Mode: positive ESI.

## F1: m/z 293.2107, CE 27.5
55.0551 21 C4H7+
67.0551 14 C5H7+
69.0706 7 C5H9+
79.0549 41 C6H7+
81.0704 16 C6H9+
83.0497 6 C5H7O+
83.0861 10 C6H11+
91.0548 32 C7H7+
93.0703 15 C7H9+
95.0496 7 C6H7O+
95.0861 9 C7H11+
97.1016 14 C7H13+
105.0702 32 C8H9+
107.0859 100 C8H11+
109.0650 9 C7H9O+
109.1013 8 C8H13+
119.0855 13 C9H11+
125.0961 16 C8H13O+
131.0858 6 C10H11+
133.1012 20 C10H13+
145.1010 12 C11H13+
147.1167 11 C11H15+
149.0958 14 C10H13O+
159.1167 7 C12H15+
189.1120 10
257.1895 9 C18H25O+ (loss of 2 H2O)
275.2004 72 C18H27O2+ (loss of H2O)
293.2106 8 precursor
Annotation: Composition C18H29O3+; not identified further. Likely class: Fatty Acyls.

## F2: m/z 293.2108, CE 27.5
55.0551 26 C4H7+
67.0550 31 C5H7+
69.0708 38 C5H9+
79.0549 66 C6H7+
81.0705 33 C6H9+
83.0497 12 C5H7O+
91.0548 33 C7H7+
93.0705 42 C7H9+
95.0497 20 C6H7O+
95.0859 29 C7H11+
97.0652 10 C6H9O+
105.0702 41 C8H9+
107.0495 62 C7H7O+
107.0859 38 C8H11+
109.0653 9 C7H9O+
117.0699 11 C9H9+
119.0859 32 C9H11+
121.1011 26 C9H13+
131.0858 13 C10H11+
133.1013 32 C10H13+
135.0807 39 C9H11O+
139.1119 14 C9H15O+
145.1009 10 C11H13+
147.1172 13 C11H15+
149.0956 10 C10H13O+
247.2061 10 C17H27O+ (loss of CH2O2)
275.2006 100 C18H27O2+ (loss of H2O)
293.2073 13
Annotation: Composition C18H29O3+; not identified further.
Ranked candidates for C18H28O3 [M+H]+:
  7% FA 18:4+1O, CCC=CCC1C(=O)C=CC1CCCCCCCC(=O)O
  93% not listed

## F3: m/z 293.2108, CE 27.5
55.0186 19 C3H3O+
55.0550 45 C4H7+
67.0551 63 C5H7+
69.0707 87 C5H9+
79.0549 65 C6H7+
81.0706 57 C6H9+
91.0548 49 C7H7+
93.0704 57 C7H9+
95.0496 100 C6H7O+
95.0860 52 C7H11+
97.0652 16 C6H9O+
97.1017 16 C7H13+
105.0703 42 C8H9+
107.0494 30 C7H7O+
107.0858 58 C8H11+
109.1015 21 C8H13+
119.0856 30 C9H11+
121.1015 37 C9H13+
123.0806 18 C8H11O+
131.0857 16 C10H11+
133.1012 26 C10H13+
135.0806 45 C9H11O+
139.1119 19 C9H15O+
147.1167 18 C11H15+
149.0962 18 C10H13O+
237.1482 32 C14H21O3+ (loss of C4H8)
275.2007 91 C18H27O2+ (loss of H2O)
293.2107 56 precursor
Annotation: Composition C18H29O3+; not identified further. Likely class: Fatty Acyls.

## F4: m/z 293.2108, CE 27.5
55.0551 58 C4H7+
67.0550 61 C5H7+
69.0708 32 C5H9+
79.0549 100 C6H7+
81.0706 61 C6H9+
83.0863 25 C6H11+
91.0547 53 C7H7+
93.0704 76 C7H9+
95.0498 28 C6H7O+
95.0861 47 C7H11+
97.0653 15 C6H9O+
97.1015 24 C7H13+
105.0704 38 C8H9+
107.0492 15 C7H7O+
107.0858 98 C8H11+
109.1014 25 C8H13+
119.0857 31 C9H11+
121.1011 38 C9H13+
125.0964 21 C8H13O+
131.0857 16 C10H11+
133.1015 26 C10H13+
135.1168 32 C10H15+
145.1010 18 C11H13+
147.1168 16 C11H15+
149.0961 25 C10H13O+
189.1126 16
275.2004 75 C18H27O2+ (loss of H2O)
293.2107 56 precursor
Annotation: Composition C18H29O3+; not identified further. Likely class: Fatty Acyls.

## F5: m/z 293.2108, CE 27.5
55.0186 16 C3H3O+
55.0551 71 C4H7+
67.0550 100 C5H7+
69.0341 12 C4H5O+
69.0706 44 C5H9+
79.0549 52 C6H7+
81.0705 55 C6H9+
83.0861 31 C6H11+
91.0548 35 C7H7+
93.0703 51 C7H9+
95.0496 32 C6H7O+
95.0861 35 C7H11+
97.1017 59 C7H13+
105.0704 24 C8H9+
107.0860 39 C8H11+
109.1015 45 C8H13+
117.0702 12 C9H9+
119.0859 27 C9H11+
121.1016 24 C9H13+
125.0963 60 C8H13O+
131.0852 20 C10H11+
133.1013 16 C10H13+
135.0799 18 C9H11O+
137.0961 19 C9H13O+
149.0964 19 C10H13O+
189.1115 33
275.2006 57 C18H27O2+ (loss of H2O)
293.2109 40 precursor
Annotation: Composition C18H29O3+; not identified further. Likely class: Fatty Acyls.

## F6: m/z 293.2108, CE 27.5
55.0551 33 C4H7+
67.0551 33 C5H7+
69.0706 17 C5H9+
79.0549 60 C6H7+
81.0706 37 C6H9+
91.0549 37 C7H7+
93.0703 39 C7H9+
95.0499 10 C6H7O+
95.0861 20 C7H11+
97.0653 13 C6H9O+
97.1015 22 C7H13+
105.0703 45 C8H9+
107.0860 100 C8H11+
109.0652 12 C7H9O+
109.1015 15 C8H13+
119.0860 26 C9H11+
121.1014 11 C9H13+
125.0964 19 C8H13O+
131.0857 17 C10H11+
133.1015 21 C10H13+
145.1012 18 C11H13+
147.1167 16 C11H15+
149.0963 10 C10H13O+
159.1170 11 C12H15+
219.1743 16 C15H23O+ (loss of C3H6O2)
257.1904 14 C18H25O+ (loss of 2 H2O)
275.2005 91 C18H27O2+ (loss of H2O)
293.2105 17 precursor
Annotation: Composition C18H29O3+; not identified further.

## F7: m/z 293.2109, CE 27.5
55.0551 22 C4H7+
67.0550 100 C5H7+
69.0706 49 C5H9+
79.0549 32 C6H7+
81.0341 10 C5H5O+
81.0705 94 C6H9+
91.0548 18 C7H7+
93.0704 32 C7H9+
95.0496 59 C6H7O+
95.0860 77 C7H11+
97.0651 9 C6H9O+
105.0700 15 C8H9+
107.0493 9 C7H7O+
107.0859 18 C8H11+
109.1015 41 C8H13+
119.0858 13 C9H11+
121.1014 20 C9H13+
123.1169 18 C9H15+
131.0854 10 C10H11+
133.1013 10 C10H13+
135.0803 16 C9H11O+
135.1168 9 C10H15+
137.1323 9 C10H17+
159.1169 9 C12H15+
177.1274 9 C12H17O+
237.1485 22 C14H21O3+ (loss of C4H8)
275.2003 32 C18H27O2+ (loss of H2O)
293.2107 45 precursor
Annotation: Composition C18H29O3+; not identified further. Likely class: Fatty Acyls.

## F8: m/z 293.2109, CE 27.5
55.0551 41 C4H7+
67.0550 42 C5H7+
69.0707 78 C5H9+
79.0549 58 C6H7+
81.0341 15 C5H5O+
81.0705 45 C6H9+
83.0862 19 C6H11+
91.0547 34 C7H7+
93.0703 38 C7H9+
95.0496 100 C6H7O+
95.0860 30 C7H11+
97.1016 15 C7H13+
105.0703 32 C8H9+
107.0493 18 C7H7O+
107.0859 43 C8H11+
109.0650 14 C7H9O+
109.1013 15 C8H13+
119.0857 20 C9H11+
121.1013 21 C9H13+
125.0964 15 C8H13O+
131.0854 18 C10H11+
133.1012 18 C10H13+
135.0805 27 C9H11O+
145.1010 15 C11H13+
149.0962 26 C10H13O+
237.1489 26 C14H21O3+ (loss of C4H8)
275.2002 69 C18H27O2+ (loss of H2O)
293.2108 82 precursor
Annotation: Composition C18H29O3+; not identified further. Likely class: Fatty Acyls.

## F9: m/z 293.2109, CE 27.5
55.0551 28 C4H7+
57.0343 10 C3H5O+
67.0550 24 C5H7+
69.0707 19 C5H9+
79.0549 48 C6H7+
81.0704 25 C6H9+
83.0861 18 C6H11+
91.0547 47 C7H7+
93.0703 27 C7H9+
95.0496 12 C6H7O+
95.0862 19 C7H11+
97.1016 18 C7H13+
105.0702 42 C8H9+
107.0859 100 C8H11+
109.0651 10 C7H9O+
119.0856 26 C9H11+
121.1014 15 C9H13+
125.0962 15 C8H13O+
131.0857 12 C10H11+
133.1013 22 C10H13+
145.1014 10 C11H13+
147.1167 16 C11H15+
149.0962 18 C10H13O+
159.1172 12 C12H15+
189.1120 11
219.1741 11 C15H23O+ (loss of C3H6O2)
275.2003 78 C18H27O2+ (loss of H2O)
293.2105 10 precursor
Annotation: Composition C18H29O3+; not identified further. Likely class: Fatty Acyls.

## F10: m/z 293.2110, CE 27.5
55.0551 25 C4H7+
67.0551 18 C5H7+
69.0705 11 C5H9+
79.0549 48 C6H7+
81.0706 23 C6H9+
83.0862 13 C6H11+
91.0547 32 C7H7+
93.0704 31 C7H9+
95.0498 9 C6H7O+
95.0861 20 C7H11+
97.1018 17 C7H13+
105.0704 35 C8H9+
107.0860 100 C8H11+
109.0654 9 C7H9O+
109.1016 9 C8H13+
119.0858 22 C9H11+
121.1015 11 C9H13+
125.0964 14 C8H13O+
131.0857 15 C10H11+
133.1012 20 C10H13+
145.1013 15 C11H13+
147.1167 13 C11H15+
149.0962 13 C10H13O+
159.1170 9 C12H15+
219.1753 11 C15H23O+ (loss of C3H6O2)
257.1899 11 C18H25O+ (loss of 2 H2O)
275.2006 86 C18H27O2+ (loss of H2O)
293.2093 12 precursor
Annotation: Composition C18H29O3+; not identified further. Likely class: Fatty Acyls.

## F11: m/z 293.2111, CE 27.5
55.0187 15 C3H3O+
55.0551 32 C4H7+
67.0551 49 C5H7+
69.0706 35 C5H9+
79.0550 77 C6H7+
81.0707 60 C6H9+
83.0862 18 C6H11+
91.0548 45 C7H7+
93.0705 41 C7H9+
95.0499 20 C6H7O+
95.0863 35 C7H11+
97.0651 20 C6H9O+
97.1019 19 C7H13+
105.0703 47 C8H9+
107.0497 16 C7H7O+
107.0860 88 C8H11+
109.0652 14 C7H9O+
119.0859 35 C9H11+
121.1016 19 C9H13+
125.0962 19 C8H13O+
131.0859 16 C10H11+
133.1010 19 C10H13+
145.1009 22 C11H13+
147.1168 12 C11H15+
149.0964 21 C10H13O+
257.1917 15
275.2007 100 C18H27O2+ (loss of H2O)
293.2114 25 precursor
Annotation: Composition C18H29O3+; not identified further. Likely class: Fatty Acyls.

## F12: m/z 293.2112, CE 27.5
55.0187 17 C3H3O+
55.0551 33 C4H7+
67.0551 47 C5H7+
69.0707 29 C5H9+
79.0549 55 C6H7+
81.0707 49 C6H9+
83.0861 14 C6H11+
91.0548 37 C7H7+
93.0706 44 C7H9+
95.0496 30 C6H7O+
95.0862 36 C7H11+
97.0652 21 C6H9O+
97.1018 20 C7H13+
105.0703 41 C8H9+
107.0496 13 C7H7O+
107.0860 69 C8H11+
109.1015 18 C8H13+
119.0859 24 C9H11+
121.1016 19 C9H13+
125.0964 19 C8H13O+
133.1017 26 C10H13+
145.1012 19 C11H13+
147.1169 15 C11H15+
149.0964 26 C10H13O+
151.1122 22 C10H15O+
159.1169 13 C12H15+
275.2005 100 C18H27O2+ (loss of H2O)
293.2116 37 precursor
Annotation: Composition C18H29O3+; not identified further. Likely class: Fatty Acyls.

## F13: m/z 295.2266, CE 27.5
53.0395 29 C4H5+
55.0186 11 C3H3O+
55.0551 42 C4H7+
67.0550 81 C5H7+
69.0706 61 C5H9+
79.0549 58 C6H7+
81.0341 100 C5H5O+
81.0706 78 C6H9+
83.0498 25 C5H7O+
83.0861 13 C6H11+
91.0547 34 C7H7+
93.0704 62 C7H9+
95.0496 57 C6H7O+
95.0860 41 C7H11+
97.1016 13 C7H13+
105.0704 33 C8H9+
107.0859 38 C8H11+
109.0650 11 C7H9O+
109.1016 29 C8H13+
119.0858 17 C9H11+
121.1016 19 C9H13+
133.1014 26 C10H13+
147.1169 21 C11H15+
151.1118 65 C10H15O+
161.1321 18 C12H17+
165.1277 16 C11H17O+
231.2109 18 C17H27+ (loss of CH2O2 + H2O)
277.2162 82 C18H29O2+ (loss of H2O)
Annotation: Composition C18H31O3+; not identified further.

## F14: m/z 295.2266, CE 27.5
55.0187 19 C3H3O+
55.0551 100 C4H7+
56.0585 20
67.0550 97 C5H7+
69.0707 55 C5H9+
79.0549 63 C6H7+
81.0705 95 C6H9+
83.0499 31 C5H7O+
83.0862 44 C6H11+
91.0547 45 C7H7+
93.0704 69 C7H9+
95.0497 28 C6H7O+
95.0862 54 C7H11+
97.1017 52 C7H13+
98.1051 28
105.0704 28 C8H9+
107.0858 46 C8H11+
109.1016 22 C8H13+
119.0860 25 C9H11+
121.1013 27 C9H13+
125.0964 34 C8H13O+
126.0997 25
133.1015 18 C10H13+
135.1169 16 C10H15+
139.1116 20 C9H15O+
190.1159 17
277.2158 73 C18H29O2+ (loss of H2O)
295.2264 52 precursor
Annotation: Composition C18H31O3+; not identified further.

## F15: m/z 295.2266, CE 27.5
53.0394 43 C4H5+
55.0187 15 C3H3O+
55.0551 60 C4H7+
67.0550 96 C5H7+
69.0707 53 C5H9+
69.8985 12
69.9026 28
79.0550 55 C6H7+
81.0341 100 C5H5O+
81.0705 86 C6H9+
83.0498 25 C5H7O+
83.0860 14 C6H11+
91.0550 44 C7H7+
93.0702 51 C7H9+
95.0496 60 C6H7O+
95.0861 35 C7H11+
97.1018 13 C7H13+
105.0703 31 C8H9+
107.0860 29 C8H11+
109.1018 17 C8H13+
119.0859 20 C9H11+
133.1014 19 C10H13+
137.0958 11 C9H13O+
147.1168 16 C11H15+
151.1121 36 C10H15O+
165.1270 15 C11H17O+
277.2166 64 C18H29O2+ (loss of H2O)
295.2258 11 precursor
Annotation: Composition C18H31O3+; not identified further.

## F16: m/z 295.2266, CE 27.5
55.0550 9 C4H7+
67.0550 100 C5H7+
69.0707 10 C5H9+
79.0548 18 C6H7+
81.0705 95 C6H9+
87.0446 5 C4H7O2+
91.0548 7 C7H7+
93.0704 13 C7H9+
95.0860 69 C7H11+
107.0857 8 C8H11+
109.1015 41 C8H13+
119.0861 5 C9H11+
121.1013 7 C9H13+
123.1170 25 C9H15+
135.1170 5 C10H15+
137.1321 8 C10H17+
149.1329 4 C11H17+
277.2150 4
295.2266 22 precursor
Annotation: Composition C18H31O3+; not identified further.

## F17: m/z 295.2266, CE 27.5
55.0551 35 C4H7+
57.0343 30 C3H5O+
67.0550 83 C5H7+
69.0706 29 C5H9+
71.0863 26 C5H11+
79.0549 49 C6H7+
81.0341 27 C5H5O+
81.0705 83 C6H9+
83.0497 16 C5H7O+
83.0863 13 C6H11+
91.0547 27 C7H7+
93.0704 58 C7H9+
95.0496 22 C6H7O+
95.0861 73 C7H11+
99.0809 19 C6H11O+
105.0704 24 C8H9+
107.0859 33 C8H11+
109.1014 32 C8H13+
119.0856 19 C9H11+
121.1014 31 C9H13+
133.1013 18 C10H13+
135.1173 24 C10H15+
145.1011 11 C11H13+
147.1165 11 C11H15+
151.1116 29 C10H15O+
187.1478 11
277.2162 95 C18H29O2+ (loss of H2O)
295.2267 100 precursor
Annotation: Composition C18H31O3+; not identified further.

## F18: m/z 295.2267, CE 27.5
55.0551 28 C4H7+
57.0343 21 C3H5O+
67.0550 94 C5H7+
69.0342 24 C4H5O+
69.0707 35 C5H9+
71.0499 47 C4H7O+
79.0549 62 C6H7+
81.0705 100 C6H9+
83.0861 18 C6H11+
85.0654 45 C5H9O+
91.0548 58 C7H7+
93.0704 86 C7H9+
95.0498 21 C6H7O+
95.0860 76 C7H11+
97.0652 34 C6H9O+
105.0703 48 C8H9+
107.0860 57 C8H11+
109.0652 57 C7H9O+
109.1015 34 C8H13+
119.0859 35 C9H11+
121.1014 34 C9H13+
131.0857 28 C10H11+
133.1013 32 C10H13+
135.1168 32 C10H15+
145.1011 24 C11H13+
147.1169 25 C11H15+
149.1323 21 C11H17+
159.1168 18 C12H15+
Annotation: Composition C18H31O3+; not identified further.

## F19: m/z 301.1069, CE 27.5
67.0551 5 C5H7+
69.0343 6 C4H5O+
91.0548 8 C7H7+
93.0704 5 C7H9+
95.0496 5 C6H7O+
107.0496 5 C7H7O+
115.0544 4 C9H7+
117.0702 8 C9H9+
119.0495 5 C8H7O+
121.0650 4 C8H9O+
123.0443 26 C7H7O2+
145.0648 6 C10H9O+
147.0441 55 C9H7O2+
149.0598 19 C9H9O2+
161.0598 4 C10H9O2+
163.0390 6 C9H7O3+
173.0598 36 C11H9O2+
174.0676 5
187.0751 6 C12H11O2+
213.0906 5 C14H13O2+ (loss of C3H4O3)
215.0699 4 C13H11O3+ (loss of C4H6O2)
255.1010 11 C16H15O3+ (loss of CH2O2)
265.0863 4 C17H13O3+ (loss of 2 H2O)
268.0733 4
283.0965 100 C17H15O4+ (loss of H2O)
301.1068 29 precursor
Annotation: Composition C17H17O5+; not identified further.

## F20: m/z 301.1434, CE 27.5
55.0551 7 C4H7+
56.9656 6
67.0550 9 C5H7+
69.0707 6 C5H9+
79.0549 11 C6H7+
81.0707 12 C6H9+
91.0547 10 C7H7+
93.0707 7 C7H9+
95.0497 5 C6H7O+
95.0861 11 C7H11+
97.0656 4 C6H9O+
103.0545 7 C8H7+
105.0703 25 C8H9+
107.0497 5 C7H7O+
107.0861 6 C8H11+
109.1016 5 C8H13+
119.0859 6 C9H11+
131.0860 6 C10H11+
133.0647 18 C9H9O+
133.1013 6 C10H13+
145.1013 6 C11H13+
163.0754 100 C10H11O2+
181.0859 62 C10H13O3+
189.0912 6 C12H13O2+
219.0184 5
255.1147 9
283.1326 21 C18H19O3+ (loss of H2O)
301.1423 4 precursor
Annotation: Composition C18H21O4+; not identified further.

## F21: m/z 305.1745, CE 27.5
55.0187 11 C3H3O+
55.0551 18 C4H7+
57.0343 22 C3H5O+
67.0550 21 C5H7+
79.0549 18 C6H7+
81.0705 17 C6H9+
83.0498 13 C5H7O+
91.0549 24 C7H7+
93.0704 16 C7H9+
95.0496 15 C6H7O+
95.0859 9 C7H11+
105.0702 16 C8H9+
107.0495 13 C7H7O+
107.0859 9 C8H11+
109.0653 16 C7H9O+
111.0444 11 C6H7O2+
123.0442 11 C7H7O2+
129.0700 9 C10H9+
133.0648 13 C9H9O+
135.0807 14 C9H11O+
147.0802 9 C10H11O+
149.0598 27 C9H9O2+
175.0760 14 C11H11O2+
231.1380 39 C15H19O2+ (loss of C3H6O2)
259.1700 9 C17H23O2+ (loss of CH2O2)
277.1803 10 C17H25O3+ (loss of CO)
287.1635 31
305.1747 100 precursor
Annotation: Composition C18H25O4+; not identified further.

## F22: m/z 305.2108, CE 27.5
55.0551 15 C4H7+
67.0550 14 C5H7+
69.0706 9 C5H9+
79.0548 19 C6H7+
81.0705 17 C6H9+
91.0547 23 C7H7+
93.0704 15 C7H9+
95.0860 11 C7H11+
105.0703 22 C8H9+
107.0859 11 C8H11+
109.0651 9 C7H9O+
117.0700 10 C9H9+
119.0856 17 C9H11+
121.0649 21 C8H9O+
126.0678 7
131.0854 15 C10H11+
133.1011 11 C10H13+
135.0806 14 C9H11O+
137.0600 9 C8H9O2+
143.0855 7 C11H11+
145.1009 12 C11H13+
147.0803 9 C10H11O+
161.0963 11 C11H13O+
163.1115 8 C11H15O+
175.1118 7 C12H15O+
207.1378 11 C13H19O2+ (loss of C6H10O)
273.1849 10 C18H25O2+ (loss of CH4O)
305.2108 100 precursor
Annotation: Composition C19H29O3+; not identified further.

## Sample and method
Source given for the study: Morus alba
Acquired on: Q Exactive
Data set: Reference metabolome of Morus alba, several tissues, redundant spectra removed
